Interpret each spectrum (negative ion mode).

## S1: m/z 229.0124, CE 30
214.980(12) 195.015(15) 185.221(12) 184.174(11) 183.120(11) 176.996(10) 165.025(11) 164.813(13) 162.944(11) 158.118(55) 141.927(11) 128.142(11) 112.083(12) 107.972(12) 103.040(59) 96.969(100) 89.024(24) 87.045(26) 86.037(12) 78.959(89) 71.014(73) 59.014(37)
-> Ion C5H10O8P-, likely [M-H]- of C5H11O8P; structure open. Estimated probability 0.96. tR 6.3 min.
Chance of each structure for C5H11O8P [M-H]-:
Ribulose 5-phosphate, O=C(CO)C(O)C(O)COP(=O)(O)O, p=21%
Ribose 5-phosphate, O=P(O)(O)OCC1OC(O)C(O)C1O, p=11%
ribose 1-phosphate, O=P(O)(O)OC1OC(CO)C(O)C1O, p=7%
none of these, p=61%
Peak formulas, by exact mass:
59.014 C2H3O2-
71.014 C3H3O2-
78.959 O3P-
87.045 C4H7O2-
89.024 C3H5O3-
96.969 H2O4P-
103.040 C4H7O3-
162.944 C3O6P-

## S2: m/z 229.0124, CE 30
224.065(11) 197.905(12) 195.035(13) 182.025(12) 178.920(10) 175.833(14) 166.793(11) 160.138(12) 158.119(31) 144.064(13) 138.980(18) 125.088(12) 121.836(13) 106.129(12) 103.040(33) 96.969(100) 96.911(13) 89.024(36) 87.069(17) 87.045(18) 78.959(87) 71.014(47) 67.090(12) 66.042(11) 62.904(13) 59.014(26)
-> Ion C5H10O8P-, likely [M-H]- of C5H11O8P; structure open. Estimated probability 1.00. tR 6.3 min.
Chance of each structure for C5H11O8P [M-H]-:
Ribulose 5-phosphate, O=C(CO)C(O)C(O)COP(=O)(O)O, p=24%
Ribose 5-phosphate, O=P(O)(O)OCC1OC(O)C(O)C1O, p=11%
Ribose-5-phosphate, O=CC(O)C(O)C(O)COP(=O)(O)O, p=5%
ribulose 1-phosphate, O=C(COP(=O)(O)O)C(O)C(O)CO, p=4%
none of these, p=56%
Peak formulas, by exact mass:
59.014 C2H3O2-
71.014 C3H3O2-
78.959 O3P-
87.045 C4H7O2-
89.024 C3H5O3-
96.969 H2O4P-
103.040 C4H7O3-
138.980 C2H4O5P-

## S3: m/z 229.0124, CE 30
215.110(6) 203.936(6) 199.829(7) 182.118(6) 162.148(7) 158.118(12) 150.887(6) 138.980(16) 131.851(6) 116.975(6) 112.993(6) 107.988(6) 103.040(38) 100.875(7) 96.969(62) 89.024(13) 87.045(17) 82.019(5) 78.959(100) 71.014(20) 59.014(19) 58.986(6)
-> Ion C5H10O8P-, likely [M-H]- of C5H11O8P; structure open. Estimated probability 0.91. tR 6.3 min.
Chance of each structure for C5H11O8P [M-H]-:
Ribose-5-phosphate, O=CC(O)C(O)C(O)COP(=O)(O)O, p=50%
Ribose 5-phosphate, O=P(O)(O)OCC1OC(O)C(O)C1O, p=8%
ribose 1-phosphate, O=P(O)(O)OC1OC(CO)C(O)C1O, p=6%
none of these, p=36%
Peak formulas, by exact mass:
59.014 C2H3O2-
71.014 C3H3O2-
78.959 O3P-
87.045 C4H7O2-
89.024 C3H5O3-
96.969 H2O4P-
103.040 C4H7O3-
116.975 C3H2O3P-
138.980 C2H4O5P-

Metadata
Source: Mus musculus
Acquired on: Thermo Scientific Orbitrap Fusion
Study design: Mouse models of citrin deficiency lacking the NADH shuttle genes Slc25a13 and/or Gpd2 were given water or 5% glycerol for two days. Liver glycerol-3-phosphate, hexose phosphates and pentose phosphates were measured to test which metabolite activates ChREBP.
Sample metadata: genotype: Slc25a13 knockout; material: liver; time: 2 days; method: hexose and pentose phosphate analysis with 13C yeast extract standard; treatment: water (control)
Data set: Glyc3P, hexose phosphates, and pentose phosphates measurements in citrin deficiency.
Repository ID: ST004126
